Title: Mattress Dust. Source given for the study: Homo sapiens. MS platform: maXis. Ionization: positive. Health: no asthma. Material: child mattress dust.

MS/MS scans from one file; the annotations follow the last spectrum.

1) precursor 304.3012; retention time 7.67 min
91.054:27 C7H7+
92.057:3
212.238:100 C14H30N+ (loss of C7H8)
213.239:22
214.245:3
304.301:87 C21H38N+ precursor
2) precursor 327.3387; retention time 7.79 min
95.084:1
123.116:2
239.236:2
281.297:4
296.296:100 C19H38NO+ (loss of CH5N)
297.298:15
298.301:1
310.311:11 C20H40NO+ (loss of NH3)
311.312:2
325.322:31
327.335:5 C20H43N2O+ precursor
3) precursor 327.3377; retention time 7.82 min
109.099:2
141.100:2
239.233:2
281.296:2
282.294:2
296.295:100 C19H38NO+ (loss of CH5N)
297.298:25
298.299:2
310.310:17 C20H40NO+ (loss of NH3)
311.311:2
312.314:2
325.321:32
327.335:6 C20H43N2O+ precursor
4) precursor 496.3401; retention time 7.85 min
104.107:19 C5H14NO+
124.998:8 C2H6O4P+
166.061:3
184.073:100 C5H15NO4P+
185.077:10
186.081:3
258.108:6 C8H21NO6P+
313.270:5 C19H37O3+ (loss of C5H14NO4P)
478.329:6 C24H49NO6P+ (loss of H2O)
496.339:14 C24H51NO7P+ precursor
5) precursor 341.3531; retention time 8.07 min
283.265:5
296.295:100 C19H38NO+ (loss of C2H7N)
297.300:17
298.296:5
310.309:21 C20H40NO+ (loss of CH5N)
311.314:6
324.327:8 C21H42NO+ (loss of NH3)
339.336:11
341.354:10 C21H45N2O+ precursor
6) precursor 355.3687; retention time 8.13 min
95.086:2
99.091:3
109.100:3
294.311:3
296.298:6 C19H38NO+ (loss of C3H9N)
310.311:100 C20H40NO+ (loss of C2H7N)
311.313:22
312.317:9
322.313:2
355.369:17 C22H47N2O+ precursor
7) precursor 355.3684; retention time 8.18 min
296.296:8 C19H38NO+ (loss of C3H9N)
310.310:100 C20H40NO+ (loss of C2H7N)
311.313:26
312.317:4
355.369:16 C22H47N2O+ precursor
8) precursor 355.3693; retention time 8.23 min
310.312:100 C20H40NO+ (loss of C2H7N)
311.314:17
312.320:2
355.369:11 C22H47N2O+ precursor
9) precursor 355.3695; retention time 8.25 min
95.084:1
310.312:100 C20H40NO+ (loss of C2H7N)
311.315:21
312.318:3
353.354:1
355.368:11 C22H47N2O+ precursor
10) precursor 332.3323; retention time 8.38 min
91.053:23 C7H7+
92.059:5
240.269:100 C16H34N+ (loss of C7H8)
241.270:15
242.277:4
332.331:93 C23H42N+ precursor
11) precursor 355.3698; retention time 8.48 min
324.327:100 C21H42NO+ (loss of CH5N)
325.330:19
326.332:2
338.342:12 C22H44NO+ (loss of NH3)
339.344:3
353.353:19
355.368:9 C22H47N2O+ precursor
12) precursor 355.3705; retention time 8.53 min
324.327:100 C21H42NO+ (loss of CH5N)
325.331:17
326.334:2
338.342:12 C22H44NO+ (loss of NH3)
339.346:3
353.352:7
355.368:7 C22H47N2O+ precursor
13) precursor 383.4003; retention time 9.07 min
324.325:1
338.342:100 C22H44NO+ (loss of C2H7N)
339.345:18
340.348:3
381.381:1
383.398:12 C24H51N2O+ precursor
14) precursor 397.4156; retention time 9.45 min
115.086:5 C5H11N2O+
310.312:8 C20H40NO+ (loss of C5H13N)
338.336:2
352.358:100 C23H46NO+ (loss of C2H7N)
353.361:31
354.366:3
397.413:18 C25H53N2O+ precursor
15) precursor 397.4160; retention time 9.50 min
109.100:3
116.071:2
310.310:2
338.341:2
352.358:100 C23H46NO+ (loss of C2H7N)
353.362:31
354.364:5
397.416:24 C25H53N2O+ precursor

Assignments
1 (304.3012): Benzododecinium, CCCCCCCCCCCC[N+](C)(C)Cc1ccccc1 or a close isomer (C21H38N, [M]+). Class: Benzene and substituted derivatives.
Structure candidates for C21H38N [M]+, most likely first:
- Benzododecinium, CCCCCCCCCCCC[N+](C)(C)Cc1ccccc1, p=97%
- none of these, p=3%
2 (327.3387): Likely formula C20H42N2O ([M+H]+, ion C20H43N2O+).
Structure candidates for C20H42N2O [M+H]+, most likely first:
- N-[3-(methylamino)propyl]hexadecanamide, CCCCCCCCCCCCCCCC(=O)NCCCNC, p=45%
- none of these, p=55%
3 (327.3377): Likely formula C20H42N2O ([M+H]+, ion C20H43N2O+).
Structure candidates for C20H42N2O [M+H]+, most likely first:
- N-[3-(methylamino)propyl]hexadecanamide, CCCCCCCCCCCCCCCC(=O)NCCCNC, p=45%
- none of these, p=55%
4 (496.3401): lysophosphatidylcholine; LPC 16:0; C24H50NO7P; [M+H]+.
5 (341.3531): Likely formula C21H44N2O ([M+H]+, ion C21H45N2O+). Class: Fatty Acyls.
Structure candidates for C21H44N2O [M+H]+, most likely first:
- N-[3-(dimethylamino)propyl]hexadecanamide, CCCCCCCCCCCCCCCC(=O)NCCCN(C)C, p=7%
- N-[2-(methylamino)ethyl]octadecanamide, CCCCCCCCCCCCCCCCCC(=O)NCCNC, p=3%
- none of these, p=90%
6 (355.3687): The ion is C22H47N2O+. Class: Fatty Acyls.
Structure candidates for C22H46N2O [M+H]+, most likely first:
- N-[2-(dimethylamino)ethyl]octadecanamide, CCCCCCCCCCCCCCCCCC(=O)NCCN(C)C, p=25%
- N-[2-(dimethylamino)ethyl]-16-methylheptadecanamide, CC(C)CCCCCCCCCCCCCCC(=O)NCCN(C)C, p=7%
- none of these, p=68%
7 (355.3684): The ion is C22H47N2O+. Class: Fatty Acyls.
Structure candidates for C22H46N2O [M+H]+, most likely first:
- N-[2-(dimethylamino)ethyl]octadecanamide, CCCCCCCCCCCCCCCCCC(=O)NCCN(C)C, p=25%
- N-[2-(dimethylamino)ethyl]-16-methylheptadecanamide, CC(C)CCCCCCCCCCCCCCC(=O)NCCN(C)C, p=7%
- none of these, p=68%
8 (355.3693): The ion is C22H47N2O+. Class: Fatty Acyls.
Structure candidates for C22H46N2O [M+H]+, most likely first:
- N-[2-(dimethylamino)ethyl]octadecanamide, CCCCCCCCCCCCCCCCCC(=O)NCCN(C)C, p=25%
- N-[2-(dimethylamino)ethyl]-16-methylheptadecanamide, CC(C)CCCCCCCCCCCCCCC(=O)NCCN(C)C, p=7%
- none of these, p=68%
9 (355.3695): The ion is C22H47N2O+. Class: Fatty Acyls.
Structure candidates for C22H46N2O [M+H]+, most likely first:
- N-[2-(dimethylamino)ethyl]octadecanamide, CCCCCCCCCCCCCCCCCC(=O)NCCN(C)C, p=25%
- N-[2-(dimethylamino)ethyl]-16-methylheptadecanamide, CC(C)CCCCCCCCCCCCCCC(=O)NCCN(C)C, p=7%
- none of these, p=68%
10 (332.3323): Benzyl-dimethyl-tetradecylammonium, CCCCCCCCCCCCCC[N+](C)(C)Cc1ccccc1 or a close isomer (C23H42N, [M]+). Class: Benzene and substituted derivatives.
Structure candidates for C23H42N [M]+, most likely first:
- Benzyl-dimethyl-tetradecylammonium, CCCCCCCCCCCCCC[N+](C)(C)Cc1ccccc1, p=97%
- none of these, p=3%
11 (355.3698): Likely formula C22H46N2O ([M+H]+, ion C22H47N2O+).
Structure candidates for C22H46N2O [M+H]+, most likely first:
- N-[3-(methylamino)propyl]octadecanamide, CCCCCCCCCCCCCCCCCC(=O)NCCCNC, p=13%
- CCCCCCCCCCCCCCCCCC(=O)N(C)CCCN (in silico), p=3%
- none of these, p=84%
12 (355.3705): Likely formula C22H46N2O ([M+H]+, ion C22H47N2O+).
Structure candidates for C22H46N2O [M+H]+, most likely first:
- N-[3-(methylamino)propyl]octadecanamide, CCCCCCCCCCCCCCCCCC(=O)NCCCNC, p=13%
- CCCCCCCCCCCCCCCCCC(=O)N(C)CCCN (in silico), p=3%
- none of these, p=84%
13 (383.4003): Likely formula C24H50N2O ([M+H]+, ion C24H51N2O+). Class: Fatty Acyls.
Structure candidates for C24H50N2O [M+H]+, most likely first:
- N-[3-(dimethylamino)propyl]nonadecanamide, CCCCCCCCCCCCCCCCCCC(=O)NCCCN(C)C, p=12%
- N-[2-(dimethylamino)ethyl]icosanamide, CCCCCCCCCCCCCCCCCCCC(=O)NCCN(C)C, p=7%
- N-[4-(dimethylamino)butyl]octadecanamide, CCCCCCCCCCCCCCCCCC(=O)NCCCCN(C)C, p=4%
- N-[3-(dimethylamino)propyl]-N-methyloctadecanamide, CCCCCCCCCCCCCCCCCC(=O)N(C)CCCN(C)C, p=3%
- none of these, p=74%
14 (397.4156): Likely formula C25H52N2O ([M+H]+, ion C25H53N2O+). Class: Fatty Acyls.
Structure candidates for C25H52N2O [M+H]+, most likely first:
- N-[3-(dimethylamino)propyl]icosanamide, CCCCCCCCCCCCCCCCCCCC(=O)NCCCN(C)C, p=48%
- none of these, p=52%
15 (397.4160): Likely formula C25H52N2O ([M+H]+, ion C25H53N2O+). Class: Fatty Acyls.
Structure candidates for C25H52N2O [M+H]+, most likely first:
- N-[3-(dimethylamino)propyl]icosanamide, CCCCCCCCCCCCCCCCCCCC(=O)NCCCN(C)C, p=48%
- none of these, p=52%
